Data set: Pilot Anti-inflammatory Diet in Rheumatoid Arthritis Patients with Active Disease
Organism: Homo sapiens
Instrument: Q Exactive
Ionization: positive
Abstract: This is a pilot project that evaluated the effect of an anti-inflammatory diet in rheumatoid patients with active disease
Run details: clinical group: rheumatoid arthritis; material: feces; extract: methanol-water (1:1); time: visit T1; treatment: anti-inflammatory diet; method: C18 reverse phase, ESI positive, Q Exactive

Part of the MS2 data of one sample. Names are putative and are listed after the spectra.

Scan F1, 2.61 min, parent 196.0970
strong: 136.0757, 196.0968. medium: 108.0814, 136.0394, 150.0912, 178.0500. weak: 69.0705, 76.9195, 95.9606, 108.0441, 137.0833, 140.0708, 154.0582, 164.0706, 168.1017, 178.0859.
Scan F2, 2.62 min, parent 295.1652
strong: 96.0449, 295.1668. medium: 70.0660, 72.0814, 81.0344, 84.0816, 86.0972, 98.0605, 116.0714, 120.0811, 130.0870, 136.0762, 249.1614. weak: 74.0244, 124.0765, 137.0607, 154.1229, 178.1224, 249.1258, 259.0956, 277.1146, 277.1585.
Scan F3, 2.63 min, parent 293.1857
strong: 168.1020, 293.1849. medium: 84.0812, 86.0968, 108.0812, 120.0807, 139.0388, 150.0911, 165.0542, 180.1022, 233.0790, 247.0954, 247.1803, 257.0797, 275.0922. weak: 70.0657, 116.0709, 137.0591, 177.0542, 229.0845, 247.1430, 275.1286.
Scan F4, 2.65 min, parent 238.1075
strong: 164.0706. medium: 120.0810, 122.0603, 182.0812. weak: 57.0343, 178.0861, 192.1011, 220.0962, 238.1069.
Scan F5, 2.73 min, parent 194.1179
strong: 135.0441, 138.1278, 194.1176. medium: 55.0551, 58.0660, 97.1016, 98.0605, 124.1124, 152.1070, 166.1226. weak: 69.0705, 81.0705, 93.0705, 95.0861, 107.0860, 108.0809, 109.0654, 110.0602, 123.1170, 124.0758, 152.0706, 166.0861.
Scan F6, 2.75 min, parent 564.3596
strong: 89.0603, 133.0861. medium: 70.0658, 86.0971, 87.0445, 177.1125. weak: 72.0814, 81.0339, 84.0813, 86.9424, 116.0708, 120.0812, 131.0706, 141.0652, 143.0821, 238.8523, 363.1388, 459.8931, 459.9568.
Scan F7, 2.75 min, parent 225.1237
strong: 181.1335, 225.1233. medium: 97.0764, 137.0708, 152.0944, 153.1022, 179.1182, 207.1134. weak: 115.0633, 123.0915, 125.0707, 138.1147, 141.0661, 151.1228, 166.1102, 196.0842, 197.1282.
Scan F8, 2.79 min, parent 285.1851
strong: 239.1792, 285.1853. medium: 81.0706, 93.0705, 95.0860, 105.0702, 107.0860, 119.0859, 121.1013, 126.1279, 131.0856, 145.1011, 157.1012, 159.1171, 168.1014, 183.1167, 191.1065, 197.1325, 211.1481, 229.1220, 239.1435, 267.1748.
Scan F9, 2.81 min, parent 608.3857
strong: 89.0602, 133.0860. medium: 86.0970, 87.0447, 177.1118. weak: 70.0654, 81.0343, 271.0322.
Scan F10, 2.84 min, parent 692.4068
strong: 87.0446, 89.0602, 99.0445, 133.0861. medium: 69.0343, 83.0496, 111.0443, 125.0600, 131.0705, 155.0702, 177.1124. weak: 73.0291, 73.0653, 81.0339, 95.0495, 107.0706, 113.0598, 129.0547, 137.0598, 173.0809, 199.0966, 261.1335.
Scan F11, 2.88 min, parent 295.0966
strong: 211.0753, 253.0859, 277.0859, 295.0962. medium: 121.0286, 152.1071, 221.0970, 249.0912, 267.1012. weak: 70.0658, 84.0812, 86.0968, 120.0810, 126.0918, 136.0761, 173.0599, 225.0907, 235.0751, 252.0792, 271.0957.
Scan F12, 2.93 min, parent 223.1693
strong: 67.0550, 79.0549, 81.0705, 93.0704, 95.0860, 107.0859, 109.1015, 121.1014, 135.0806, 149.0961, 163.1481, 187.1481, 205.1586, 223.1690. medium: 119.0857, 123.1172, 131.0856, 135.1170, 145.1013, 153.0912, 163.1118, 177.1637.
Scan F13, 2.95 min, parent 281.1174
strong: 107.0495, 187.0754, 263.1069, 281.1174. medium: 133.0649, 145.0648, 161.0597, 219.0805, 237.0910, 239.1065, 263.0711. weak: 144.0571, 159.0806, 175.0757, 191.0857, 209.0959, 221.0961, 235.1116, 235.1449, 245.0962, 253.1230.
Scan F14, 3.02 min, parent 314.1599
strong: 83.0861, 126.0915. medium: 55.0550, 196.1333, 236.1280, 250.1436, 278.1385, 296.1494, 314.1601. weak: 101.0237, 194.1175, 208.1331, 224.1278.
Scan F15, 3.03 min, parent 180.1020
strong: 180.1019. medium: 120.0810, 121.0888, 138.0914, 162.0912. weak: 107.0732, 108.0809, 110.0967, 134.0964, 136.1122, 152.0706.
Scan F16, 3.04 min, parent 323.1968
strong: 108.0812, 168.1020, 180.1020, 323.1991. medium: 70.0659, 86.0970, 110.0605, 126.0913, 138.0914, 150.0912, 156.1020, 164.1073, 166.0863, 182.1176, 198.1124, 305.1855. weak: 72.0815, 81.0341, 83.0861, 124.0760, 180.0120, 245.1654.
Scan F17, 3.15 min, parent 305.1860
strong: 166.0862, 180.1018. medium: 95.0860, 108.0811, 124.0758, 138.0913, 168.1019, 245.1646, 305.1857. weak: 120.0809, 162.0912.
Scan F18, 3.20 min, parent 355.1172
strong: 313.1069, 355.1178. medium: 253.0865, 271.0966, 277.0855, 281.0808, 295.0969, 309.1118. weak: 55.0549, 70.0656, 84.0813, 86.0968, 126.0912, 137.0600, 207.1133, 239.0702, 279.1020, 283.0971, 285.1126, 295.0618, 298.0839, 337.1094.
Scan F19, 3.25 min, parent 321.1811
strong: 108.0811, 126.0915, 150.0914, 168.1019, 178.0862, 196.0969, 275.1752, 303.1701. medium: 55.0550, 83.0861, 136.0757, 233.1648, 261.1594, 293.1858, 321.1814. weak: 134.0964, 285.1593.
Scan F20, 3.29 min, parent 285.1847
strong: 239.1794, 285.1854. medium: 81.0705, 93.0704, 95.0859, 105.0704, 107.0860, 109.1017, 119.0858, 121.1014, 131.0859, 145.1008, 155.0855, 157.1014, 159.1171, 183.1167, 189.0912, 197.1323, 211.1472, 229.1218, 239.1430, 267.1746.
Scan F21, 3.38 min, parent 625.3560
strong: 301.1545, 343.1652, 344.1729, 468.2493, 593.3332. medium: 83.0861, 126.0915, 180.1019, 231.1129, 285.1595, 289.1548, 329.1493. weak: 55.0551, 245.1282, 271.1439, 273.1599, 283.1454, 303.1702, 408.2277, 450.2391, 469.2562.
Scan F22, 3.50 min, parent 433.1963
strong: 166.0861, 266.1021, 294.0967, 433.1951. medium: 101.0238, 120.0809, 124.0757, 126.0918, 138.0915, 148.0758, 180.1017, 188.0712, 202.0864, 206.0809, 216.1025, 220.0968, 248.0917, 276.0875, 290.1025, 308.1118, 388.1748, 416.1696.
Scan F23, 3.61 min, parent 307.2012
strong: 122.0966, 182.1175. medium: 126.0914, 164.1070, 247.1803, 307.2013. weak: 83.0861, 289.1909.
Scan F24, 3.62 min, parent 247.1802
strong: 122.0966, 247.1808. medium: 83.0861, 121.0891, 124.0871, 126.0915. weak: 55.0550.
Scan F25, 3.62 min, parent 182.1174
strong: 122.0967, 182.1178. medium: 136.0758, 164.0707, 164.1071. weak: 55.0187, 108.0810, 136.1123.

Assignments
F1 (196.0970): Ion formula C10H14NO3+; adduct and structure open.
F2 (295.1652): Ion formula C15H23N2O4+; adduct and structure open.
F3 (293.1857): Ion formula C16H25N2O3+; adduct and structure open.
F4 (238.1075): C12H16NO4+; most likely C12H15NO4 as [M+H]+. No structure assigned.
Structure candidates for C12H15NO4 [M+H]+, most likely first: 0.11 CCC(=O)Nc1cc(CCC(=O)O)ccc1O (in silico); 0.89 other
F5 (194.1179): Ion formula C11H16NO2+; adduct and structure open.
F6 (564.3596): [M+NH4]+ of C24H50O13: dodecaethylene glycol, OCCOCCOCCOCCOCCOCCOCCOCCOCCOCCOCCOCCO.
Structure candidates for C24H50O13 [M+NH4]+, most likely first: 0.94 dodecaethylene glycol, OCCOCCOCCOCCOCCOCCOCCOCCOCCOCCOCCOCCO; 0.06 other
F7 (225.1237): C11H17N2O3+; most likely C11H16N2O3 as [M+H]+. No structure assigned.
F8 (285.1851): Ion formula C19H25O2+; adduct and structure open.
F9 (608.3857): [M+NH4]+ of C26H54O14: HO-PEG13-OH, OCCOCCOCCOCCOCCOCCOCCOCCOCCOCCOCCOCCOCCO.
Structure candidates for C26H54O14 [M+NH4]+, most likely first: 0.96 HO-PEG13-OH, OCCOCCOCCOCCOCCOCCOCCOCCOCCOCCOCCOCCOCCO; 0.04 other
F10 (692.4068): C30H62NO16+; most likely C30H58O16 as [M+NH4]+. No structure assigned.
F11 (295.0966): Ion formula C18H15O4+; adduct and structure open.
F12 (223.1693): Ion formula C14H23O2+; adduct and structure open.
F13 (281.1174): Ion formula C18H17O3+; adduct and structure open.
F14 (314.1599): Ion formula C15H24NO6+; adduct and structure open.
F15 (180.1020): Ion formula C10H14NO2+; adduct and structure open.
F16 (323.1968): Ion formula probably C17H27N2O4+.
F17 (305.1860): Ion formula C17H25N2O3+; adduct and structure open.
F18 (355.1172): Ion formula C20H19O6+; adduct and structure open.
Structure candidates for C20H18O6 [M+H]+, most likely first: 0.10 Triacetyl resveratrol, CC(=O)Oc1ccc(C=Cc2cc(OC(C)=O)cc(OC(C)=O)c2)cc1; 0.07 COc1cc(C=CC=O)cc(-c2cc(C=CC=O)cc(OC)c2O)c1O; 0.04 COc1cc(-c2oc3c(OC)cc(C=CCO)cc3c2C=O)ccc1O; 0.79 other
F19 (321.1811): C17H25N2O4+; most likely C17H24N2O4 as [M+H]+. No structure assigned.
F20 (285.1847): Ion formula C19H25O2+; adduct and structure open.
F21 (625.3560): C34H49N4O7+; most likely C34H48N4O7 as [M+H]+. No structure assigned.
F22 (433.1963): Ion formula C22H29N2O7+; adduct and structure open.
F23 (307.2012): Ion formula probably C17H27N2O3+.
F24 (247.1802): Ion formula C15H23N2O+; adduct and structure open.
F25 (182.1174): Ion formula C10H16NO2+; adduct and structure open.
